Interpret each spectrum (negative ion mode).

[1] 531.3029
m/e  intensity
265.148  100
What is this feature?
Ion formula C24H51O8S2-; adduct and structure open. Likely class: Organic sulfuric acids and derivatives. Another ion of the same compound would help confirm this. Estimated probability 0.98. Retention time: 1.2 min. Collision energy 21.5.
Fragment ions: 265.148 C12H25O4S-

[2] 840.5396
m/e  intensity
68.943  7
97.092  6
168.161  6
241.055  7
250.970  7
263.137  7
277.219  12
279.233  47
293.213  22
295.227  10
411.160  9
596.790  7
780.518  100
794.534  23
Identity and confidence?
Ion formula C45H79NO11P-; adduct and structure open. Likely class: Glycerophospholipids. Estimated probability 0.99. Retention time: 7.9 min. Collision energy 21.5.
Fragment ions: 279.233 C18H31O2-; 295.227 C18H31O3-; 411.160 C27H23O4-; 780.518 C43H75NO9P- loss of C2H4O2; 794.534 C44H77NO9P- loss of CH2O2

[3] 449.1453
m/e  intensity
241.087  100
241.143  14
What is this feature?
Ion formula C22H25O10-; adduct and structure open. Estimated probability 0.95. Retention time: 1.0 min. Collision energy 21.5.
Fragment ions: 241.087 C15H13O3-

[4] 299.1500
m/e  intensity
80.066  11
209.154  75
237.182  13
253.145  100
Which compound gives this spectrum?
Ion formula C15H23O6-; adduct and structure open. Estimated probability 1.00. Retention time: 1.1 min. Collision energy 21.5.
Fragment ions: 209.154 C13H21O2- loss of C2H2O4; 253.145 C14H21O4- loss of CH2O2

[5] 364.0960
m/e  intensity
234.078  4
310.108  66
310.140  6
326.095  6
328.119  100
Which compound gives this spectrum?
Ion formula C18H19ClNO5-; adduct and structure open. Estimated probability 0.95. Retention time: 0.9 min. Collision energy 21.5.
Fragment ions: 310.108 C18H16NO4- loss of H3ClO; 328.119 C18H18NO5- loss of HCl

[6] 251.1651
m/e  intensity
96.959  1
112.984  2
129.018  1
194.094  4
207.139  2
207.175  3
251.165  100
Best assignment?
Ion formula C15H23O3-; adduct and structure open. Estimated probability 0.90. Retention time: 1.1 min. Collision energy 21.5.
Fragment ions: 194.094 C11H14O3-•; 207.139 C13H19O2- loss of C2H4O; 207.175 C14H23O- loss of CO2; 251.165 precursor

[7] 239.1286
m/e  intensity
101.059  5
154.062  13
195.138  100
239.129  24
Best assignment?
Ion C13H19O4-, likely [M-H]- of C13H20O4; structure open. Estimated probability 0.98. Retention time: 1.3 min. Collision energy 21.5.
Possible structures for C13H20O4 [M-H]- (probability): CC(C)CC(=O)C1=C(O)C(CC(C)C)OC1=O: 0.07; CC(C)(C)C(=O)C1(O)OC(=O)C=C1C(C)(C)C (in silico): 0.07; none of these: 0.86
Fragment ions: 195.138 C12H19O2- loss of CO2; 239.129 precursor

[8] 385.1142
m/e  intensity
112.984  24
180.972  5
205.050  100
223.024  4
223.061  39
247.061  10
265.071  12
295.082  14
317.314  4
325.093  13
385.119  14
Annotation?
Ion formula C17H21O10-; adduct and structure open. Likely class: Cinnamic acids and derivatives. Estimated probability 1.00. Retention time: 1.0 min. Collision energy 21.5.
Fragment ions: 205.050 C11H9O4- loss of C6H12O6; 223.024 C10H7O6- loss of C7H14O4; 223.061 C11H11O5- loss of C6H10O5; 247.061 C13H11O5- loss of C4H10O5; 265.071 C13H13O6- loss of C4H8O4; 295.082 C14H15O7- loss of C3H6O3; 325.093 C15H17O8- loss of C2H4O2

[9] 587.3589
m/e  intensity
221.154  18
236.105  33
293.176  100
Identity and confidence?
Tentative composition C34H51O8-. Estimated probability 0.77. Retention time: 1.1 min. Collision energy 21.5.
Fragment ions: 221.154 C14H21O2-; 236.105 C13H16O4-•; 293.176 C17H25O4-

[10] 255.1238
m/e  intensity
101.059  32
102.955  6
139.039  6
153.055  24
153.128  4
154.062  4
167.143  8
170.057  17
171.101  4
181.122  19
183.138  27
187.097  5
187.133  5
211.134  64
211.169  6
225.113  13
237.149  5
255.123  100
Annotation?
Ion formula C13H19O5-; adduct and structure open. Estimated probability 0.97. Retention time: 1.0 min. Collision energy 21.5.
Fragment ions: 153.128 C10H17O- loss of C3H2O4; 167.143 C11H19O- loss of C2O4; 181.122 C11H17O2- loss of C2H2O3; 183.138 C11H19O2- loss of C2O3; 187.097 C9H15O4- loss of C4H4O; 211.134 C12H19O3- loss of CO2; 225.113 C12H17O4- loss of CH2O; 255.123 precursor

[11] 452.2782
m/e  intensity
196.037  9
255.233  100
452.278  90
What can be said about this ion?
Fragments are those of a lysophosphatidylethanolamine. Mass fits LPE 16:0, C21H44NO7P, as [M-H]-. Retention time: 2.8 min. Collision energy 21.5.
Fragment ions: 196.037 C5H11NO5P-; 255.233 C16H31O2- loss of C5H12NO5P; 452.278 precursor

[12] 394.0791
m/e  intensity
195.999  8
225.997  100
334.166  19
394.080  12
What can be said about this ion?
Ion C18H12N5O6-, likely [M-H]- of C18H13N5O6; structure open. Estimated probability 0.92. Retention time: 1.3 min. Collision energy 21.5.
Possible structures for C18H13N5O6 [M-H]- (probability): 1,1-Diphenyl-2-picrylhydrazine, O=[N+]([O-])c1cc([N+](=O)[O-])c(NN(c2ccccc2)c2ccccc2)c([N+](=O)[O-])c1: 0.48; 1-(2-phenylphenyl)-2-(2,4,6-trinitrophenyl)hydrazine, O=[N+]([O-])c1cc([N+](=O)[O-])c(NNc2ccccc2-c2ccccc2)c([N+](=O)[O-])c1: 0.13; none of these: 0.39

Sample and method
Source: Solanum lycopersicum
Acquired on: Thermo Q Exactive Plus Orbitrap
Study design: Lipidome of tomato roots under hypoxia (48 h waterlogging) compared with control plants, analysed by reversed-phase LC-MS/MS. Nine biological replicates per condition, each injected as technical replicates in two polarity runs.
This injection: extract: isopropanol/chloroform/methanol lipid extraction; treatment: control (no waterlogging); material: roots; strain: Moneymaker; method: C30 reversed phase, negative mode
Data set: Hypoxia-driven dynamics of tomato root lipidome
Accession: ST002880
